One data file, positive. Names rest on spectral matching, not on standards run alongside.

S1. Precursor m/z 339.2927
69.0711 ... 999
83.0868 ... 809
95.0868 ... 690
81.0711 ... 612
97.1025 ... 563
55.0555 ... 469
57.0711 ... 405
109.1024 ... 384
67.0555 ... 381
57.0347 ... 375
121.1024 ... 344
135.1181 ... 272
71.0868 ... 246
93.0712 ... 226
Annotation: [M+H-H2O]+ of MG 18:1, C21H40O4; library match, given at the level the spectrum supports. tR 7.5 min.
Annotated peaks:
  55.0555 = C4H7+
  57.0347 = C3H5O+
  57.0711 = C4H9+
  67.0555 = C5H7+
  69.0711 = C5H9+
  71.0868 = C5H11+
  81.0711 = C6H9+
  83.0868 = C6H11+
  93.0712 = C7H9+
  95.0868 = C7H11+
  97.1025 = C7H13+
  109.1024 = C8H13+

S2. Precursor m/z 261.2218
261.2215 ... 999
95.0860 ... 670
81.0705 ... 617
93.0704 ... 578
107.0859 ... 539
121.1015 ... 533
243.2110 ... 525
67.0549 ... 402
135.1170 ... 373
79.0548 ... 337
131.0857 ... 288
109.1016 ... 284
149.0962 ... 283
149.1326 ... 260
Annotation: C18H30O2, seen as [M+H-H2O]+: FA 18:3. tR 6.3 min.
Annotated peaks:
  67.0549 = C5H7+
  79.0548 = C6H7+
  81.0705 = C6H9+
  93.0704 = C7H9+
  95.0860 = C7H11+
  107.0859 = C8H11+
  109.1016 = C8H13+
  131.0857 = C10H11+
  149.0962 = C10H13O+
  149.1326 = C11H17+
  243.2110 = C18H27+ (loss of H2O)
  261.2215 = C18H29O+ (precursor)

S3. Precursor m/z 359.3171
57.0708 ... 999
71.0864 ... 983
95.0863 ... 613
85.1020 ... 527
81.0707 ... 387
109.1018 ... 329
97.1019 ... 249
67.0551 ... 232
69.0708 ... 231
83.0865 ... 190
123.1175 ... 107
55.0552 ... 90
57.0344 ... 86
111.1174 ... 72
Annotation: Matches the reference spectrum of MG 18:0: C21H42O4, ion [M+H]+. Belongs to monoacylglycerol. tR 6.7 min.
Annotated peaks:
  55.0552 = C4H7+
  57.0344 = C3H5O+
  57.0708 = C4H9+
  67.0551 = C5H7+
  69.0708 = C5H9+
  71.0864 = C5H11+
  81.0707 = C6H9+
  83.0865 = C6H11+
  85.1020 = C6H13+
  95.0863 = C7H11+
  97.1019 = C7H13+
  109.1018 = C8H13+
  111.1174 = C8H15+

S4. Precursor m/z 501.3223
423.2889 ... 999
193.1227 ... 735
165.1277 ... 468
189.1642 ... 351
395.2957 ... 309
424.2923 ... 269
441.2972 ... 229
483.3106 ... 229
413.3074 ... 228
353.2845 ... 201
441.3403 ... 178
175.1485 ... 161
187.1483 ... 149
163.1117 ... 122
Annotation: Unassigned. tR 6.2 min.

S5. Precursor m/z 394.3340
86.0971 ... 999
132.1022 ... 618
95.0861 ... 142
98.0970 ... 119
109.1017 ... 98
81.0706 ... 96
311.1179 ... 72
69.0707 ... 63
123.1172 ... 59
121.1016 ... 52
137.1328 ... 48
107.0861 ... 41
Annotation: FA 18:2 amide of leucine, C24H43NO3, [M+H]+ (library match). Compound class: N-acyl amide. tR 7.1 min.
Annotated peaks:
  69.0707 = C5H9+
  81.0706 = C6H9+
  86.0971 = C5H12N+
  95.0861 = C7H11+
  98.0970 = C6H12N+
  107.0861 = C8H11+
  109.1017 = C8H13+
  132.1022 = C6H14NO2+
  137.1328 = C10H17+

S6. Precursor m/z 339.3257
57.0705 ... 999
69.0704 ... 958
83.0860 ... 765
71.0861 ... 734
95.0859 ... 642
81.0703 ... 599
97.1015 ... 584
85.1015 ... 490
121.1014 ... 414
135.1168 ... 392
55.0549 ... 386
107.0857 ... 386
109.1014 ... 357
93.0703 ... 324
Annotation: Lipid FA 22:1 (C22H42O2, [M+H]+), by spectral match. Double-bond position and branching are not determined. tR 7.6 min.
Annotated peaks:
  55.0549 = C4H7+
  57.0705 = C4H9+
  69.0704 = C5H9+
  71.0861 = C5H11+
  81.0703 = C6H9+
  83.0860 = C6H11+
  85.1015 = C6H13+
  93.0703 = C7H9+
  95.0859 = C7H11+
  97.1015 = C7H13+
  107.0857 = C8H11+
  109.1014 = C8H13+

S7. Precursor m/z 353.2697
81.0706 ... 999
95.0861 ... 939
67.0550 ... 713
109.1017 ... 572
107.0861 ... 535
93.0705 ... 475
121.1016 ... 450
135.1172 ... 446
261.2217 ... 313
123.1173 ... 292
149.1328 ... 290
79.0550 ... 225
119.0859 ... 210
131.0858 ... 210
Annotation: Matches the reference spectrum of MG 18:3: C21H36O4, ion [M+H]+. Double-bond position and branching are not determined. tR 6.4 min.
Annotated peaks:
  67.0550 = C5H7+
  79.0550 = C6H7+
  81.0706 = C6H9+
  93.0705 = C7H9+
  95.0861 = C7H11+
  107.0861 = C8H11+
  109.1017 = C8H13+
  119.0859 = C9H11+
  131.0858 = C10H11+
  149.1328 = C11H17+
  261.2217 = C18H29O+ (loss of C3H8O3)

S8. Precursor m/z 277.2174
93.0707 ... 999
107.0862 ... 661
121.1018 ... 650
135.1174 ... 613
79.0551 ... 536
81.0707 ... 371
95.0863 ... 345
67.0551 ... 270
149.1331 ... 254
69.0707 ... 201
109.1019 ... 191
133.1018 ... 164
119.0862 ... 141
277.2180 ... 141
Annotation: Lipid FA 18:3;O (C18H30O3, [M+H-H2O]+), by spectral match. The places of the oxygens and of any double bond are not determined. Belongs to fatty acid. tR 6.8 min.
Annotated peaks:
  67.0551 = C5H7+
  69.0707 = C5H9+
  79.0551 = C6H7+
  81.0707 = C6H9+
  93.0707 = C7H9+
  95.0863 = C7H11+
  107.0862 = C8H11+
  109.1019 = C8H13+
  119.0862 = C9H11+
  149.1331 = C11H17+
  277.2180 = C18H29O2+ (precursor)

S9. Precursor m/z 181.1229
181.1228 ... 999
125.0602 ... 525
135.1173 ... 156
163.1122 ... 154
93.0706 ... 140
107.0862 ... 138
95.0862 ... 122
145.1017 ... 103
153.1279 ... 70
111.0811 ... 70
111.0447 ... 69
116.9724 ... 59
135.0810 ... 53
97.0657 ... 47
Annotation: Tentative: Dihydroactinidiolide (C11H16O2, [M+H]+), CC1(C)CCCC2(C)OC(=O)C=C12, or a close isomer. tR 6.1 min.
Annotated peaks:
  93.0706 = C7H9+ (loss of C4H8O2)
  95.0862 = C7H11+ (loss of C4H6O2)
  97.0657 = C6H9O+ (loss of C5H8O)
  107.0862 = C8H11+ (loss of C3H6O2)
  111.0447 = C6H7O2+ (loss of C5H10)
  125.0602 = C7H9O2+ (loss of C4H8)
  153.1279 = C10H17O+ (loss of CO)
  163.1122 = C11H15O+ (loss of H2O)
  181.1228 = C11H17O2+ (precursor)

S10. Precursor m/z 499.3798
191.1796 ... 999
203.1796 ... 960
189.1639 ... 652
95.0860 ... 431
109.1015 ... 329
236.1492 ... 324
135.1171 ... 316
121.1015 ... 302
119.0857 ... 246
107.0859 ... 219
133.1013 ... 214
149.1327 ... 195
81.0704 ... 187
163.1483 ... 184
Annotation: C32H50O4, [M+H]+: Ursolic acid 3-acetate or an isomer (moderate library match). CC(=O)OC1CCC2(C)C(CCC3(C)C2CC=C2C4C(C)C(C)CCC4(C(=O)O)CCC23C)C1(C)C The spectrum does not separate it from Oleanolic acid 3-acetate (CC(=O)OC1CCC2(C)C(CCC3(C)C2CC=C2C4CC(C)(C)CCC4(C(=O)O)CCC23C)C1(C)C). tR 6.3 min.
Annotated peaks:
  81.0704 = C6H9+
  95.0860 = C7H11+
  107.0859 = C8H11+
  109.1015 = C8H13+
  119.0857 = C9H11+
  149.1327 = C11H17+
  163.1483 = C12H19+
  189.1639 = C14H21+
  191.1796 = C14H23+
  203.1796 = C15H23+

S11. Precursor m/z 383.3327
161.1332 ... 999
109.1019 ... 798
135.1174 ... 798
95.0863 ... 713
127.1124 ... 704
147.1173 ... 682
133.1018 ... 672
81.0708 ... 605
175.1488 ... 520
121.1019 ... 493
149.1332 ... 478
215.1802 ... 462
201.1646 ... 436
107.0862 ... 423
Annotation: [M+H-H2O]+, C27H44O2, CC(C)C(=O)CCC(C)C1CCC2C3CC=C4CC(O)CCC4(C)C3CCC12C, 24-oxocholesterol (LMST01010133) [level 2] Isomers are not excluded. (Steroids and steroid derivatives). tR 7.4 min.
Annotated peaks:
  81.0708 = C6H9+
  95.0863 = C7H11+
  107.0862 = C8H11+
  109.1019 = C8H13+
  127.1124 = C8H15O+ (piece *C(C)CCC(=O)C(C)C)
  149.1332 = C11H17+
  161.1332 = C12H17+
  175.1488 = C13H19+
  201.1646 = C15H21+
  215.1802 = C16H23+

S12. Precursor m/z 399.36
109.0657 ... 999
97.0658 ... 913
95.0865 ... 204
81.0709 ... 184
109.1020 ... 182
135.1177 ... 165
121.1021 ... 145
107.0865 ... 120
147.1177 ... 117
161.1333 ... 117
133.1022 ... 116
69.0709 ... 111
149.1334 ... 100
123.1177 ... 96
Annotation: C28H46O, [M+H]+: Brassicasterol or an isomer (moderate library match). CC(C)C(C)C=CC(C)C1CCC2C3CC=C4CC(O)CCC4(C)C3CCC12C. tR 7.5 min.
Annotated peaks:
  81.0709 = C6H9+
  95.0865 = C7H11+
  97.0658 = C6H9O+
  107.0865 = C8H11+
  109.0657 = C7H9O+
  149.1334 = C11H17+
  161.1333 = C12H17+

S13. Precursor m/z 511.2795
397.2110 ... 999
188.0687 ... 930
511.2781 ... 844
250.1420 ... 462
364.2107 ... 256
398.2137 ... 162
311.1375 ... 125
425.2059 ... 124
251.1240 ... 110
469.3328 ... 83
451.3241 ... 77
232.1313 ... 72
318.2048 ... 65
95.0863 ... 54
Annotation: Unassigned. tR 6.0 min.

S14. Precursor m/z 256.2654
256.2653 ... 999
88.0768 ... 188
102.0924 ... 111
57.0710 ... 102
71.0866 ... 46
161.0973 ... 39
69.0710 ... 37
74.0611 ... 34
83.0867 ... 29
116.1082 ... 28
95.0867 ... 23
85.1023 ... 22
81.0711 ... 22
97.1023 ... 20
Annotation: Level 3: C16H33NO | [M+H]+ | Palmitamide or isomer | CCCCCCCCCCCCCCCC(N)=O In shorthand, FA 16:0 amide. The spectrum does not place double bonds or branches. Compound class: Lipids and lipid-like molecules > Fatty Acyls. tR 7.2 min.
Annotated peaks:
  57.0710 = C4H9+
  69.0710 = C5H9+
  71.0866 = C5H11+
  74.0611 = C3H8NO+
  81.0711 = C6H9+
  83.0867 = C6H11+
  85.1023 = C6H13+
  88.0768 = C4H10NO+
  95.0867 = C7H11+
  97.1023 = C7H13+
  102.0924 = C5H12NO+
  116.1082 = C6H14NO+
  256.2653 = C16H34NO+ (precursor)

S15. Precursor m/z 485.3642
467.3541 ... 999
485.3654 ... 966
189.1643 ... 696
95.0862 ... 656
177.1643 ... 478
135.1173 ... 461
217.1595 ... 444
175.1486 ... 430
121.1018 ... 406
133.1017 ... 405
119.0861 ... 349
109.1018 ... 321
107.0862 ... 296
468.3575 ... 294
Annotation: Level 3: C31H48O4 | [M+H]+ | C1C2=C3CC(=O)C4C5(C)CCC(O)C(C)(C)C5CCC4(C)C3(C)CCC2(C)CCC1(C)C(=O)OC or isomer Could also be Methyl glycyrrhetinate (COC(=O)C1(C)CCC2(C)CCC3(C)C(=CC(=O)C4C5(C)CCC(O)C(C)(C)C5CCC43C)C2C1). tR 6.9 min.
Annotated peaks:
  95.0862 = C7H11+
  107.0862 = C8H11+
  109.1018 = C8H13+
  119.0861 = C9H11+
  175.1486 = C13H19+
  177.1643 = C13H21+
  189.1643 = C14H21+
  217.1595 = C15H21O+
  467.3541 = C31H47O3+ (loss of H2O)
  485.3654 = C31H49O4+ (precursor)

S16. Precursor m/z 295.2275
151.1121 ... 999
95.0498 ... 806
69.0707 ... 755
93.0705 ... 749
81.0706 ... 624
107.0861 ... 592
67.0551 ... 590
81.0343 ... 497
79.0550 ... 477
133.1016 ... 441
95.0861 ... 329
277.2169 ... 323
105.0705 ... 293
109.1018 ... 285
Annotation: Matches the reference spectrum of FA 18:3;O: C18H30O3, ion [M+H]+. Only the carbons, unsaturation and extra oxygens of the chain are known. Belongs to fatty acid. tR 6.0 min.
Annotated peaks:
  67.0551 = C5H7+
  69.0707 = C5H9+
  79.0550 = C6H7+
  81.0343 = C5H5O+
  81.0706 = C6H9+
  93.0705 = C7H9+
  95.0498 = C6H7O+
  95.0861 = C7H11+
  105.0705 = C8H9+
  107.0861 = C8H11+
  109.1018 = C8H13+
  151.1121 = C10H15O+
  277.2169 = C18H29O2+ (loss of H2O)

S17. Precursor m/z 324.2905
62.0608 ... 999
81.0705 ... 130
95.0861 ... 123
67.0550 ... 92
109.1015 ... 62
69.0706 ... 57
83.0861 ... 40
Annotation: Lipid NAE 18:2 (C20H37NO2, [M+H]+), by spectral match. tR 6.5 min.
Annotated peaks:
  62.0608 = C2H8NO+
  67.0550 = C5H7+
  69.0706 = C5H9+
  81.0705 = C6H9+
  83.0861 = C6H11+
  95.0861 = C7H11+
  109.1015 = C8H13+

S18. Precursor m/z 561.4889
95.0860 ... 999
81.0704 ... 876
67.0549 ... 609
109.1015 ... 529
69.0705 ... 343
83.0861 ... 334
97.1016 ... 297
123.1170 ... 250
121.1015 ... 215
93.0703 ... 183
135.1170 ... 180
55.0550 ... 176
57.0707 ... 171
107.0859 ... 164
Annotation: C18H32O2, [2M+H]+: FA 18:2 or an isomer (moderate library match). The chain is known only by its carbons and double bonds. tR 6.1 min.
Annotated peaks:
  81.0704 = C6H9+
  83.0861 = C6H11+
  93.0703 = C7H9+
  95.0860 = C7H11+
  97.1016 = C7H13+
  107.0859 = C8H11+
  109.1015 = C8H13+

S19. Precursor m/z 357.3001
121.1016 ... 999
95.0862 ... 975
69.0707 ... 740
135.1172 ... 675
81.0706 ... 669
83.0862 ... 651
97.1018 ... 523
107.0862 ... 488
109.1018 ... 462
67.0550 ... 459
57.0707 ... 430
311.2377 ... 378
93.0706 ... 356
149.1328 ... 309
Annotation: [M+H]+ of MG 18:1, C21H40O4; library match, given at the level the spectrum supports. tR 6.2 min.
Annotated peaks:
  57.0707 = C4H9+
  67.0550 = C5H7+
  69.0707 = C5H9+
  81.0706 = C6H9+
  83.0862 = C6H11+
  93.0706 = C7H9+
  95.0862 = C7H11+
  97.1018 = C7H13+
  107.0862 = C8H11+
  109.1018 = C8H13+
  149.1328 = C11H17+

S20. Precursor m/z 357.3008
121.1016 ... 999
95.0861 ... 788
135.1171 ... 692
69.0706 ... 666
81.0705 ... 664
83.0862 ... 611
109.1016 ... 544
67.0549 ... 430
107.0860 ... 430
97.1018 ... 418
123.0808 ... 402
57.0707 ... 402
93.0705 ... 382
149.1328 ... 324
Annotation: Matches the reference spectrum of MG 18:1: C21H40O4, ion [M+H]+. The chain is known only by its carbons and double bonds. Belongs to monoacylglycerol. tR 6.7 min.
Annotated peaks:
  57.0707 = C4H9+
  67.0549 = C5H7+
  69.0706 = C5H9+
  81.0705 = C6H9+
  83.0862 = C6H11+
  93.0705 = C7H9+
  95.0861 = C7H11+
  97.1018 = C7H13+
  107.0860 = C8H11+
  109.1016 = C8H13+
  149.1328 = C11H17+

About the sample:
Organism or sample type: Euphorbiaceae
Acquired on: Q-Exactive Plus
Preparation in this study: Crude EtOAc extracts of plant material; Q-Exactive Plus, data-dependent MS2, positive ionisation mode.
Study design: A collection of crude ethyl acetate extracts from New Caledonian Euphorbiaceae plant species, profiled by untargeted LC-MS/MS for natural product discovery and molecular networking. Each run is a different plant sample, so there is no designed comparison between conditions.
Method: Q-Exactive Plus, ddMS2, positive mode
Setting: New Caledonia
Material: plant crude extract
Extract: ethyl acetate
Dataset: New Caledonian Euphorbiaceae part1
Accession: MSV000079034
